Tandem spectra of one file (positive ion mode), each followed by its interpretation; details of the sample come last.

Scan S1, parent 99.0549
	x=81.0447 y=1000 C4H5N2+ (loss of H2O)
	x=72.0444 y=609 C3H6NO+ (loss of HCN)
	x=81.0699 y=359
	x=71.0491 y=222
	x=80.9928 y=178
	x=91.9555 y=104
	x=90.9472 y=59
	x=54.0339 y=57 C3H4N+ (loss of CH3NO)
	x=91.9481 y=37
	x=90.0898 y=37
	x=79.0886 y=31
Likely formula C4H6N2O ([M+H]+, ion C4H7N2O+). RT 5.2 min.
Possible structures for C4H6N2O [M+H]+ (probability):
1H-imidazol-5-ylmethanol, OCc1cnc[nH]1: 11%
4,5-dihydropyrimidin-5-ol, OC1C=NC=NC1: 9%
N-(cyanomethyl)acetamide, CC(=O)NCC#N: 3%
none of these: 77%

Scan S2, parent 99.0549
	x=81.0447 y=1000 C4H5N2+ (loss of H2O)
	x=72.0444 y=767 C3H6NO+ (loss of HCN)
	x=81.0698 y=457
	x=71.0491 y=384
	x=80.9927 y=312
	x=87.0040 y=85
	x=84.9377 y=56
	x=72.9119 y=52
	x=65.0857 y=49
Likely formula C4H6N2O ([M+H]+, ion C4H7N2O+). RT 5.7 min.
Possible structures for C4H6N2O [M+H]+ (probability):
1H-imidazol-5-ylmethanol, OCc1cnc[nH]1: 11%
4,5-dihydropyrimidin-5-ol, OC1C=NC=NC1: 9%
N-(cyanomethyl)acetamide, CC(=O)NCC#N: 3%
none of these: 77%

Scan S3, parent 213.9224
	x=195.9122 y=1000 C5HCl3NO+ (loss of H2O)
	x=213.9227 y=546 C5H3Cl3NO2+ precursor
	x=120.0236 y=272
	x=158.0271 y=111
	x=172.8620 y=58
	x=183.9691 y=57
	x=195.9763 y=50
	x=140.9510 y=50 C3H3Cl2O2+ (loss of C2ClN)
	x=119.9508 y=34
	x=190.8728 y=30
	x=138.0342 y=26
	x=141.9586 y=25
	x=186.9567 y=21
Likely formula C5H2Cl3NO2 ([M+H]+, ion C5H3Cl3NO2+). RT 14.2 min.
Possible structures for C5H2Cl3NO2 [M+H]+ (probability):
3,4,5-trichloro-1H-pyrrole-2-carboxylic acid, O=C(O)c1[nH]c(Cl)c(Cl)c1Cl: 27%
3,4,5-trichloro-6-hydroxy-1H-pyridin-2-one, O=c1[nH]c(O)c(Cl)c(Cl)c1Cl: 14%
3,5,6-trichloro-4-hydroxy-1H-pyridin-2-one, O=c1[nH]c(Cl)c(Cl)c(O)c1Cl: 4%
none of these: 55%

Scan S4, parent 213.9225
	x=195.9122 y=1000 C5HCl3NO+ (loss of H2O)
	x=213.9227 y=548 C5H3Cl3NO2+ precursor
	x=120.0237 y=225
	x=158.0270 y=111
	x=172.8620 y=49
	x=140.9508 y=45 C3H3Cl2O2+ (loss of C2ClN)
	x=119.9508 y=30
	x=183.9691 y=27
	x=190.8723 y=24
	x=141.9590 y=22
Likely formula C5H2Cl3NO2 ([M+H]+, ion C5H3Cl3NO2+). RT 15.4 min.
Possible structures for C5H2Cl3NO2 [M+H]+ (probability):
3,4,5-trichloro-1H-pyrrole-2-carboxylic acid, O=C(O)c1[nH]c(Cl)c(Cl)c1Cl: 27%
3,4,5-trichloro-6-hydroxy-1H-pyridin-2-one, O=c1[nH]c(O)c(Cl)c(Cl)c1Cl: 14%
3,5,6-trichloro-4-hydroxy-1H-pyridin-2-one, O=c1[nH]c(Cl)c(Cl)c(O)c1Cl: 4%
none of these: 55%

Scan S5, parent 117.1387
	x=100.1122 y=1000 C6H14N+ (loss of NH3)
	x=58.0647 y=303 C3H8N+ (loss of C3H9N)
	x=60.0279 y=54
	x=60.8871 y=49
	x=83.8932 y=49
	x=54.9972 y=47
Likely formula C6H16N2 ([M+H]+, ion C6H17N2+). Class: Organonitrogen compounds. RT 19.2 min.

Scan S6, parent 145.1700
	x=100.1122 y=1000 C6H14N+ (loss of C2H7N)
	x=128.1435 y=394 C8H18N+ (loss of NH3)
	x=58.0646 y=167 C3H8N+ (loss of C5H13N)
	x=127.0868 y=117
	x=120.0237 y=56
	x=72.0807 y=40
	x=78.9944 y=30
	x=136.1428 y=29
	x=141.8737 y=28
	x=138.8210 y=26
Likely formula C8H20N2 ([M+H]+, ion C8H21N2+). Class: Organonitrogen compounds. RT 19.6 min.

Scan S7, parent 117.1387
	x=100.1122 y=1000 C6H14N+ (loss of NH3)
	x=58.0645 y=188 C3H8N+ (loss of C3H9N)
	x=82.0954 y=55
	x=87.0861 y=49
	x=115.0380 y=43
	x=80.9674 y=41
Likely formula C6H16N2 ([M+H]+, ion C6H17N2+). Class: Organonitrogen compounds. RT 20.4 min.
Possible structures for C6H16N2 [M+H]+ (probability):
1,6-Hexanediamine, NCCCCCCN: 15%
2,3-dimethylbutane-1,1-diamine, CC(C)C(C)C(N)N: 5%
2-propan-2-ylpropane-1,3-diamine, CC(C)C(CN)CN: 3%
none of these: 77%

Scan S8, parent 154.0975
	x=137.0711 y=1000 C7H9N2O+ (loss of NH3)
	x=111.0917 y=298 C6H11N2+ (loss of HNCO)
	x=84.0808 y=198 C5H10N+ (loss of C2H2N2O)
	x=126.1026 y=143 C6H12N3+ (loss of CO)
	x=127.0866 y=117 C6H11N2O+ (loss of HCN)
	x=136.0055 y=27
	x=120.0240 y=24
The ion is C7H12N3O+. RT 22.9 min.

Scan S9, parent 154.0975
	x=137.0711 y=1000 C7H9N2O+ (loss of NH3)
	x=111.0917 y=281 C6H11N2+ (loss of HNCO)
	x=84.0807 y=198 C5H10N+ (loss of C2H2N2O)
	x=127.0867 y=116 C6H11N2O+ (loss of HCN)
	x=126.1026 y=108 C6H12N3+ (loss of CO)
	x=136.0059 y=23
The ion is C7H12N3O+. RT 23.5 min.

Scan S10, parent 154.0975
	x=137.0710 y=1000 C7H9N2O+ (loss of NH3)
	x=111.0917 y=295 C6H11N2+ (loss of HNCO)
	x=84.0808 y=226 C5H10N+ (loss of C2H2N2O)
	x=126.1026 y=91 C6H12N3+ (loss of CO)
	x=127.0867 y=86 C6H11N2O+ (loss of HCN)
The ion is C7H12N3O+. RT 24.1 min.

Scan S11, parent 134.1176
	x=116.1069 y=1000 C6H14NO+ (loss of H2O)
	x=72.0807 y=375 C4H10N+ (loss of C2H6O2)
	x=106.0080 y=172
	x=119.9742 y=120
	x=97.8719 y=70
	x=115.1399 y=64
Likely formula C6H15NO2 ([M+H]+, ion C6H16NO2+). Class: Organonitrogen compounds. RT 24.5 min.

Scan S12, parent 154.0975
	x=137.0710 y=1000 C7H9N2O+ (loss of NH3)
	x=111.0917 y=318 C6H11N2+ (loss of HNCO)
	x=84.0807 y=237 C5H10N+ (loss of C2H2N2O)
	x=127.0866 y=101 C6H11N2O+ (loss of HCN)
	x=126.1027 y=98 C6H12N3+ (loss of CO)
The ion is C7H12N3O+. RT 24.7 min.

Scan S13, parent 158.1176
	x=140.1071 y=1000 C8H14NO+ (loss of H2O)
	x=114.0914 y=394 C6H12NO+ (loss of C2H4O)
	x=113.0597 y=116 C6H9O2+ (loss of C2H7N)
	x=106.9921 y=39
	x=116.9763 y=38
	x=72.0808 y=36
	x=141.1387 y=32
	x=112.1120 y=24
	x=87.0917 y=23
	x=112.0759 y=20
Likely formula C8H15NO2 ([M+H]+, ion C8H16NO2+). RT 24.9 min.

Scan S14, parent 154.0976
	x=137.0710 y=1000 C7H9N2O+ (loss of NH3)
	x=111.0917 y=271 C6H11N2+ (loss of HNCO)
	x=84.0807 y=195 C5H10N+ (loss of C2H2N2O)
	x=126.1027 y=102 C6H12N3+ (loss of CO)
	x=127.0867 y=98 C6H11N2O+ (loss of HCN)
	x=119.9744 y=29
	x=120.0236 y=22
	x=109.0761 y=20
The ion is C7H12N3O+. RT 25.3 min.

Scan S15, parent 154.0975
	x=137.0710 y=1000 C7H9N2O+ (loss of NH3)
	x=111.0917 y=306 C6H11N2+ (loss of HNCO)
	x=84.0808 y=201 C5H10N+ (loss of C2H2N2O)
	x=127.0866 y=95 C6H11N2O+ (loss of HCN)
	x=126.1026 y=74 C6H12N3+ (loss of CO)
The ion is C7H12N3O+. RT 25.8 min.

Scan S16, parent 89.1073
	x=72.0807 y=1000 C4H10N+ (loss of NH3)
	x=71.0684 y=191
	x=70.0651 y=152
	x=77.9986 y=80
	x=85.9670 y=68
	x=52.0401 y=54
Likely formula C4H12N2 ([M+H]+, ion C4H13N2+). Class: Organonitrogen compounds. RT 26.0 min.

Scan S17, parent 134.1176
	x=116.1070 y=1000 C6H14NO+ (loss of H2O)
	x=72.0807 y=245 C4H10N+ (loss of C2H6O2)
	x=119.9743 y=75
	x=131.1107 y=72
	x=81.0761 y=70
	x=108.9929 y=67
	x=102.8646 y=64
	x=58.0645 y=62 C3H8N+ (loss of C3H8O2)
	x=68.0958 y=61
	x=106.0721 y=58
	x=127.9856 y=54
The ion is C6H16NO2+. Another ion of the same compound would help confirm this. RT 27.1 min.

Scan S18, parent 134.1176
	x=116.1070 y=1000 C6H14NO+ (loss of H2O)
	x=72.0807 y=331 C4H10N+ (loss of C2H6O2)
	x=119.9742 y=141
	x=106.0078 y=83
	x=120.0241 y=77
	x=58.0645 y=68 C3H8N+ (loss of C3H8O2)
	x=51.0259 y=59
	x=126.9009 y=59
	x=123.8902 y=58
	x=58.0288 y=57 C2H4NO+ (loss of C4H12O)
	x=66.0797 y=55
	x=57.9161 y=55
	x=122.1221 y=54
	x=131.8697 y=54
	x=96.0730 y=51
The ion is C6H16NO2+. Another ion of the same compound would help confirm this. RT 27.8 min.

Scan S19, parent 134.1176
	x=116.1071 y=1000 C6H14NO+ (loss of H2O)
	x=72.0807 y=254 C4H10N+ (loss of C2H6O2)
	x=119.9746 y=100
	x=116.9874 y=86
	x=104.0395 y=67
	x=62.9991 y=65
	x=113.0699 y=59
	x=115.9390 y=53
	x=73.0410 y=52
	x=58.0116 y=47
	x=61.9411 y=47
	x=110.8500 y=44
The ion is C6H16NO2+. Another ion of the same compound would help confirm this. RT 29.2 min.

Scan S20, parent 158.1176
	x=140.1071 y=1000 C8H14NO+ (loss of H2O)
	x=114.0914 y=377 C6H12NO+ (loss of C2H4O)
	x=113.0596 y=102 C6H9O2+ (loss of C2H7N)
	x=141.1386 y=27
	x=96.9610 y=23
Likely formula C8H15NO2 ([M+H]+, ion C8H16NO2+). RT 29.7 min.

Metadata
Source given for the study: environmental samples
Instrument: LTQ Orbitrap Velos Pro
Microcosm type: biotic
Time: day 21
Treatment: DBNPA biocide
Setting: West Elk stream
Health: hydraulic fracturing unimpacted
Material: stream water
Study: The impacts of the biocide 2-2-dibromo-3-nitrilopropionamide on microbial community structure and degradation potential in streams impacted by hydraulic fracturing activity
